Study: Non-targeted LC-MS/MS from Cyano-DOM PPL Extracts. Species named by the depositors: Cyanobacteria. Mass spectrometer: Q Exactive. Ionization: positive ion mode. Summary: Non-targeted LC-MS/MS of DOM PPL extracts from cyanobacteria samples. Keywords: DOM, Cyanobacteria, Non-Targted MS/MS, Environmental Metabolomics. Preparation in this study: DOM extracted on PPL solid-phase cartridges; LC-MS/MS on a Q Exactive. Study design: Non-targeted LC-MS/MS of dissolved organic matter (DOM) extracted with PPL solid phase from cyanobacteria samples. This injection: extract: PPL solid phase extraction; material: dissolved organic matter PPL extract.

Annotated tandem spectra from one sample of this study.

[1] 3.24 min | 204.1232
81.070[99] = C6H9+ (C3H9NO4 lost)
109.065[997] = C7H9O+ (C2H9NO3 lost)
111.044[84] = C6H7O2+ (C3H11NO2 lost)
123.080[206] = C8H11O+ (CH7NO3 lost)
127.075[66] = C7H11O2+ (C2H7NO2 lost)
141.091[122] = C8H13O2+ (CH5NO2 lost)
169.086[999] = C9H13O3+ (H2O + NH3 lost)
187.096[79] = C9H15O4+ (NH3 lost)
-> The ion is C9H18NO4+. Class: Lactones.

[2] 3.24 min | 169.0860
81.070[319] = C6H9+ (C3H4O3 lost)
109.065[999] = C7H9O+ (C2H4O2 lost)
111.044[112] = C6H7O2+ (C3H6O lost)
123.080[367] = C8H11O+ (CH2O2 lost)
141.091[44] = C8H13O2+ (CO lost)
169.086[96] = precursor
-> The ion is C9H13O3+.

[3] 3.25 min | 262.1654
59.049[44] = C3H7O+
97.065[51] = C6H9O+ (C6H15NO4 lost)
101.060[752] = C5H9O2+ (C7H15NO3 lost)
109.065[313] = C7H9O+ (C5H15NO4 lost)
111.044[48] = C6H7O2+ (C6H17NO3 lost)
121.101[112] = C9H13+ (C3H11NO5 lost)
123.080[201] = C8H11O+ (C4H13NO4 lost)
135.080[48] = C9H11O+ (C3H13NO4 lost)
149.096[52] = C10H13O+ (C2H11NO4 lost)
163.112[55] = C11H15O+ (CH9NO4 lost)
167.107[43] = C10H15O2+ (C2H9NO3 lost)
169.086[999] = C9H13O3+ (C3H11NO2 lost)
191.106[76] = C12H15O2+ (H9NO3 lost)
209.117[63] = C12H17O3+ (2 H2O + NH3 lost)
227.128[739] = C12H19O4+ (H2O + NH3 lost)
-> C12H24NO5+; most likely C12H20O5 as [M+NH4]+. No structure assigned.

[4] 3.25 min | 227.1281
97.065[57] = C6H9O+ (C6H10O3 lost)
100.112[244]
107.086[52] = C8H11+ (C4H8O4 lost)
109.065[314] = C7H9O+ (C5H10O3 lost)
111.044[91] = C6H7O2+ (C6H12O2 lost)
113.060[129] = C6H9O2+ (C6H10O2 lost)
119.086[44] = C9H11+ (C3H8O4 lost)
121.101[350] = C9H13+ (C3H6O4 lost)
123.080[999] = C8H11O+ (C4H8O3 lost)
135.080[185] = C9H11O+ (C3H8O3 lost)
139.112[76] = C9H15O+ (C3H4O3 lost)
145.101[78] = C11H13+ (CH6O4 lost)
149.096[344] = C10H13O+ (C2H6O3 lost)
163.112[200] = C11H15O+ (CH2O2 + H2O lost)
169.086[693] = C9H13O3+ (C3H6O lost)
173.096[71] = C12H13O+ (3 H2O lost)
181.122[46] = C11H17O2+ (CH2O2 lost)
191.106[222] = C12H15O2+ (2 H2O lost)
209.117[72] = C12H17O3+ (H2O lost)
209.165[64]
227.128[230] = precursor
-> The ion is C12H19O4+.

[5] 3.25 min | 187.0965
81.070[239] = C6H9+ (C3H6O4 lost)
99.081[46] = C6H11O+ (C3H4O3 lost)
109.065[999] = C7H9O+ (C2H6O3 lost)
111.044[101] = C6H7O2+ (C3H8O2 lost)
123.080[258] = C8H11O+ (CH2O2 + H2O lost)
127.075[116] = C7H11O2+ (C2H4O2 lost)
141.091[69] = C8H13O2+ (CH2O2 lost)
169.086[131] = C9H13O3+ (H2O lost)
-> The ion is C9H15O4+.

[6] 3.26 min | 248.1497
55.055[212] = C4H7+ (C7H15NO5 lost)
83.049[162] = C5H7O+ (C6H15NO4 lost)
83.086[79] = C6H11+ (C5H11NO5 lost)
85.029[78] = C4H5O2+ (C7H17NO3 lost)
97.065[493] = C6H9O+ (C5H13NO4 lost)
99.044[124] = C5H7O2+ (C6H15NO3 lost)
101.060[117] = C5H9O2+ (C6H13NO3 lost)
103.039[495] = C4H7O3+ (C7H15NO2 lost)
107.086[67] = C8H11+ (C3H11NO5 lost)
109.065[82] = C7H9O+ (C4H13NO4 lost)
111.044[289] = C6H7O2+ (C5H15NO3 lost)
111.081[101] = C7H11O+ (C4H11NO4 lost)
113.060[428] = C6H9O2+ (C5H13NO3 lost)
115.075[59] = C6H11O2+ (C5H11NO3 lost)
121.102[59] = C9H13+ (C2H9NO5 lost)
123.081[71] = C8H11O+ (C3H11NO4 lost)
125.060[541] = C7H9O2+ (C4H13NO3 lost)
129.091[610] = C7H13O2+ (C4H9NO3 lost)
139.075[73] = C8H11O2+ (C3H11NO3 lost)
143.070[370] = C7H11O3+ (C4H11NO2 lost)
149.096[437] = C10H13O+ (CH9NO4 lost)
151.076[84] = C9H11O2+ (C2H11NO3 lost)
151.112[163] = C10H15O+ (CH7NO4 lost)
157.086[64] = C8H13O3+ (C3H9NO2 lost)
167.070[185] = C9H11O3+ (C2H11NO2 lost)
167.107[132] = C10H15O2+ (CH7NO3 lost)
169.086[345] = C9H13O3+ (C2H9NO2 lost)
171.065[88] = C8H11O4+ (C3H11NO lost)
177.091[578] = C11H13O2+ (H9NO3 lost)
185.081[999] = C9H13O4+ (C2H9NO lost)
195.101[709] = C11H15O3+ (2 H2O + NH3 lost)
203.091[250] = C9H15O5+ (C2H7N lost)
213.077[84]
213.112[820] = C11H17O4+ (H2O + NH3 lost)
231.087[598]
231.122[252] = C11H19O5+ (NH3 lost)
-> The ion is C11H22NO5+.

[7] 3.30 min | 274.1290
95.086[51] = C7H11+ (C5H9NO6 lost)
97.065[50] = C6H9O+ (C6H11NO5 lost)
101.060[999] = C5H9O2+ (C7H11NO4 lost)
109.065[99] = C7H9O+ (C5H11NO5 lost)
111.044[93] = C6H7O2+ (C6H13NO4 lost)
111.081[40] = C7H11O+ (C5H9NO5 lost)
123.081[44] = C8H11O+ (C4H9NO5 lost)
133.101[56] = C10H13+ (C2H7NO6 lost)
137.096[44] = C9H13O+ (C3H7NO5 lost)
151.075[184] = C9H11O2+ (C3H9NO4 lost)
153.055[206] = C8H9O3+ (C4H11NO3 lost)
165.091[98] = C10H13O2+ (C2H7NO4 lost)
169.086[45] = C9H13O3+ (C3H7NO3 lost)
179.106[90] = C11H15O2+ (CH5NO4 lost)
181.086[51] = C10H13O3+ (C2H7NO3 lost)
193.086[83] = C11H13O3+ (CH7NO3 lost)
199.096[75] = C10H15O4+ (C2H5NO2 lost)
203.070[124] = C12H11O3+ (H9NO3 lost)
211.096[435] = C11H15O4+ (CH5NO2 lost)
221.081[79] = C12H13O4+ (2 H2O + NH3 lost)
239.091[180] = C12H15O5+ (H2O + NH3 lost)
257.102[384] = C12H17O6+ (NH3 lost)
274.129[101] = precursor
-> C12H20NO6+; most likely C12H16O6 as [M+NH4]+. No structure assigned.

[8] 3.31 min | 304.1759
59.049[47] = C3H7O+
81.070[51] = C6H9+
85.028[50] = C4H5O2+
97.101[65] = C7H13+
101.060[554] = C5H9O2+
103.039[506] = C4H7O3+
109.065[281] = C7H9O+ (C7H17NO5 lost)
111.044[240] = C6H7O2+ (C8H19NO4 lost)
121.101[225] = C9H13+ (C5H13NO6 lost)
123.080[141] = C8H11O+ (C6H15NO5 lost)
123.117[101] = C9H15+ (C5H11NO6 lost)
125.060[155] = C7H9O2+ (C7H17NO4 lost)
127.075[870] = C7H11O2+ (C7H15NO4 lost)
139.111[423] = C9H15O+ (C5H11NO5 lost)
141.091[41] = C8H13O2+ (C6H13NO4 lost)
149.096[42] = C10H13O+ (C4H13NO5 lost)
157.122[159] = C9H17O2+ (C5H9NO4 lost)
163.112[59] = C11H15O+ (C3H11NO5 lost)
165.091[277] = C10H13O2+ (C4H13NO4 lost)
167.106[319] = C10H15O2+ (C4H11NO4 lost)
169.086[999] = C9H13O3+ (C5H13NO3 lost)
181.122[49] = C11H17O2+ (C3H9NO4 lost)
183.101[161] = C10H15O3+ (C4H11NO3 lost)
185.117[765] = C10H17O3+ (C4H9NO3 lost)
187.111[91] = C13H15O+ (CH11NO5 lost)
205.122[113] = C13H17O2+ (CH9NO4 lost)
223.133[81] = C13H19O3+ (CH7NO3 lost)
233.117[79] = C14H17O3+ (H9NO3 lost)
241.143[60] = C13H21O4+ (CH5NO2 lost)
251.128[266] = C14H19O4+ (2 H2O + NH3 lost)
269.138[287] = C14H21O5+ (H2O + NH3 lost)
287.149[414] = C14H23O6+ (NH3 lost)
-> C14H26NO6+; most likely C14H22O6 as [M+NH4]+. No structure assigned.

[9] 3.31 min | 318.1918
74.096[65]
97.101[999] = C7H13+
101.060[70] = C5H9O2+
103.039[339] = C4H7O3+
115.076[44] = C6H11O2+
121.101[304] = C9H13+ (C6H15NO6 lost)
123.080[134] = C8H11O+ (C7H17NO5 lost)
125.060[206] = C7H9O2+ (C8H19NO4 lost)
127.075[41] = C7H11O2+ (C8H17NO4 lost)
135.117[93] = C10H15+ (C5H13NO6 lost)
141.091[130] = C8H13O2+ (C7H15NO4 lost)
163.112[65] = C11H15O+ (C4H13NO5 lost)
165.091[89] = C10H13O2+ (C5H15NO4 lost)
181.122[217] = C11H17O2+ (C4H11NO4 lost)
183.101[260] = C10H15O3+ (C5H13NO3 lost)
195.101[61]
199.133[100] = C11H19O3+ (C4H9NO3 lost)
255.122[60] = C13H19O5+ (C2H9NO lost)
265.107[43]
265.143[73] = C15H21O4+ (2 H2O + NH3 lost)
283.118[118]
283.154[94] = C15H23O5+ (H2O + NH3 lost)
301.128[75]
301.164[127] = C15H25O6+ (NH3 lost)
-> Tentative composition C15H28NO6+.

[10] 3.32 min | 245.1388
59.049[72] = C3H7O+ (C9H14O4 lost)
81.070[59] = C6H9+ (C6H12O5 lost)
101.060[876] = C5H9O2+ (C7H12O3 lost)
109.065[573] = C7H9O+ (C5H12O4 lost)
111.044[77] = C6H7O2+ (C6H14O3 lost)
121.101[103] = C9H13+ (C3H8O5 lost)
123.080[205] = C8H11O+ (C4H10O4 lost)
141.091[48] = C8H13O2+ (C4H8O3 lost)
167.107[66] = C10H15O2+ (C2H6O3 lost)
169.086[999] = C9H13O3+ (C3H8O2 lost)
245.136[53] = precursor
-> The ion is C12H21O5+.

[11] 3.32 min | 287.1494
59.049[80] = C3H7O+
81.070[127] = C6H9+
85.029[80] = C4H5O2+
97.065[76] = C6H9O+ (C8H14O5 lost)
97.101[113] = C7H13+ (C7H10O6 lost)
99.081[64] = C6H11O+ (C8H12O5 lost)
101.060[711] = C5H9O2+ (C9H14O4 lost)
103.039[586] = C4H7O3+ (C10H16O3 lost)
109.065[495] = C7H9O+ (C7H14O5 lost)
111.044[363] = C6H7O2+ (C8H16O4 lost)
119.086[63] = C9H11+ (C5H12O6 lost)
121.101[408] = C9H13+ (C5H10O6 lost)
123.080[243] = C8H11O+ (C6H12O5 lost)
123.117[158] = C9H15+ (C5H8O6 lost)
125.060[234] = C7H9O2+ (C7H14O4 lost)
127.075[999] = C7H11O2+ (C7H12O4 lost)
135.117[58] = C10H15+ (C4H8O6 lost)
139.112[602] = C9H15O+ (C5H8O5 lost)
149.096[68] = C10H13O+ (C4H10O5 lost)
153.055[49] = C8H9O3+ (C6H14O3 lost)
157.122[190] = C9H17O2+ (C5H6O4 lost)
163.112[89] = C11H15O+ (C3H8O5 lost)
165.091[385] = C10H13O2+ (C4H10O4 lost)
167.107[321] = C10H15O2+ (C4H8O4 lost)
169.086[810] = C9H13O3+ (C5H10O3 lost)
177.067[148]
181.122[54] = C11H17O2+ (C3H6O4 lost)
183.101[156] = C10H15O3+ (C4H8O3 lost)
185.117[362] = C10H17O3+ (C4H6O3 lost)
187.111[140] = C13H15O+ (CH8O5 lost)
205.122[135] = C13H17O2+ (CH6O4 lost)
215.107[47] = C14H15O2+ (H8O4 lost)
223.133[78] = C13H19O3+ (CH2O2 + H2O lost)
233.117[79] = C14H17O3+ (3 H2O lost)
251.128[196] = C14H19O4+ (2 H2O lost)
269.138[109] = C14H21O5+ (H2O lost)
-> The ion is C14H23O6+.

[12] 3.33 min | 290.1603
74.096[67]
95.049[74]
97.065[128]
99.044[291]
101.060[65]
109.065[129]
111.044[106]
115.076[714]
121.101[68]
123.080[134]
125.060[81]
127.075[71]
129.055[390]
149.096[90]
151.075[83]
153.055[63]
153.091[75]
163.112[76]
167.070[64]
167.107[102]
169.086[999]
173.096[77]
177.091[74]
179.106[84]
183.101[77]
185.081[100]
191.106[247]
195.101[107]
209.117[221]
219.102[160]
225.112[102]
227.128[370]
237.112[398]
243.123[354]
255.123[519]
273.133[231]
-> No annotation.

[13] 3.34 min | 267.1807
55.054[47] = C4H7+
57.034[51] = C3H5O+
69.070[256] = C5H9+ (C7H18O6 lost)
71.049[107] = C4H7O+ (C8H20O5 lost)
73.028[375] = C3H5O2+ (C9H22O4 lost)
81.070[435] = C6H9+ (C6H18O6 lost)
83.086[119] = C6H11+ (C6H16O6 lost)
87.044[279] = C4H7O2+ (C8H20O4 lost)
89.060[496] = C4H9O2+ (C8H18O4 lost)
99.081[999] = C6H11O+ (C6H16O5 lost)
107.071[152] = C4H11O3+ (C8H16O3 lost)
131.107[103] = C7H15O2+ (C5H12O4 lost)
143.107[709] = C8H15O2+ (C4H12O4 lost)
161.117[112] = C8H17O3+ (C4H10O3 lost)
187.133[145] = C10H19O3+ (C2H8O3 lost)
205.143[42] = C10H21O4+ (C2H6O2 lost)
209.078[48]
249.170[76] = C12H25O5+ (H2O lost)
267.180[333] = precursor
-> C12H27O6+; most likely C12H26O6 as [M+H]+. No structure assigned. Class: Organooxygen compounds.
Chance of each structure for C12H26O6 [M+H]+: CCC(CO)(COCCO)COCCOCCO (in silico) (0.09); 2-[2,2-bis(2-hydroxyethoxymethyl)butoxy]ethanol, CCC(COCCO)(COCCO)COCCO (0.03); something else (0.88)

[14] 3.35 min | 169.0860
81.070[301] = C6H9+ (C3H4O3 lost)
109.065[999] = C7H9O+ (C2H4O2 lost)
111.044[114] = C6H7O2+ (C3H6O lost)
123.080[393] = C8H11O+ (CH2O2 lost)
141.091[49] = C8H13O2+ (CO lost)
169.086[115] = precursor
-> The ion is C9H13O3+.

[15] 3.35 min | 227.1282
81.070[46] = C6H9+ (C6H10O4 lost)
97.065[57] = C6H9O+ (C6H10O3 lost)
100.112[58]
107.086[62] = C8H11+ (C4H8O4 lost)
109.065[379] = C7H9O+ (C5H10O3 lost)
111.044[110] = C6H7O2+ (C6H12O2 lost)
113.060[124] = C6H9O2+ (C6H10O2 lost)
119.086[43] = C9H11+ (C3H8O4 lost)
121.101[370] = C9H13+ (C3H6O4 lost)
123.081[999] = C8H11O+ (C4H8O3 lost)
135.080[183] = C9H11O+ (C3H8O3 lost)
139.112[95] = C9H15O+ (C3H4O3 lost)
145.101[74] = C11H13+ (CH6O4 lost)
149.096[325] = C10H13O+ (C2H6O3 lost)
163.112[195] = C11H15O+ (CH2O2 + H2O lost)
167.107[50] = C10H15O2+ (C2H4O2 lost)
169.086[729] = C9H13O3+ (C3H6O lost)
173.096[70] = C12H13O+ (3 H2O lost)
181.122[45] = C11H17O2+ (CH2O2 lost)
191.106[216] = C12H15O2+ (2 H2O lost)
209.117[71] = C12H17O3+ (H2O lost)
227.127[200] = precursor
-> The ion is C12H19O4+.

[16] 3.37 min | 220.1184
58.065[43]
59.049[76] = C3H7O+ (C6H11NO4 lost)
81.070[58] = C6H9+ (C3H9NO5 lost)
97.065[699] = C6H9O+ (C3H9NO4 lost)
97.102[63] = C7H13+ (C2H5NO5 lost)
99.081[60] = C6H11O+ (C3H7NO4 lost)
101.060[872] = C5H9O2+ (C4H9NO3 lost)
109.065[125] = C7H9O+ (C2H9NO4 lost)
111.044[192] = C6H7O2+ (C3H11NO3 lost)
115.076[915] = C6H11O2+ (C3H7NO3 lost)
121.101[190]
123.117[118]
125.060[240] = C7H9O2+ (C2H9NO3 lost)
127.075[999] = C7H11O2+ (C2H7NO3 lost)
139.112[493]
143.070[512] = C7H11O3+ (C2H7NO2 lost)
145.086[47] = C7H13O3+ (C2H5NO2 lost)
157.122[129]
161.096[429]
167.107[400]
185.082[40]
185.117[663]
203.091[165] = C9H15O5+ (NH3 lost)
-> C9H18NO5+; most likely C9H14O5 as [M+NH4]+. No structure assigned.

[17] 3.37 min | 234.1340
95.086[89] = C7H11+ (C3H9NO5 lost)
97.065[999] = C6H9O+ (C4H11NO4 lost)
111.044[90] = C6H7O2+ (C4H13NO3 lost)
111.081[298] = C7H11O+ (C3H9NO4 lost)
125.096[55] = C8H13O+ (C2H7NO4 lost)
139.075[287] = C8H11O2+ (C2H9NO3 lost)
153.091[59] = C9H13O2+ (CH7NO3 lost)
157.086[535] = C8H13O3+ (C2H7NO2 lost)
171.101[112] = C9H15O3+ (CH5NO2 lost)
181.086[44] = C10H13O3+ (2 H2O + NH3 lost)
199.096[144] = C10H15O4+ (H2O + NH3 lost)
217.107[42] = C10H17O5+ (NH3 lost)
-> The ion is C10H20NO5+.

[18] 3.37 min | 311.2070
69.070[61] = C5H9+
81.070[89] = C6H9+
87.044[67] = C4H7O2+
89.060[999] = C4H9O2+
99.081[459] = C6H11O+
107.070[44] = C4H11O3+
133.086[323] = C6H13O3+ (C8H18O4 lost)
177.112[172] = C8H17O4+ (C6H14O3 lost)
195.122[170] = C8H19O5+ (C6H12O2 lost)
293.195[43] = C14H29O6+ (H2O lost)
311.207[235] = precursor
-> C14H31O7+; most likely C14H30O7 as [M+H]+. No structure assigned. Class: Organooxygen compounds.
Chance of each structure for C14H30O7 [M+H]+: CCC(CO)(CO)COCCOCCOCCOCCO (0.49); something else (0.51)
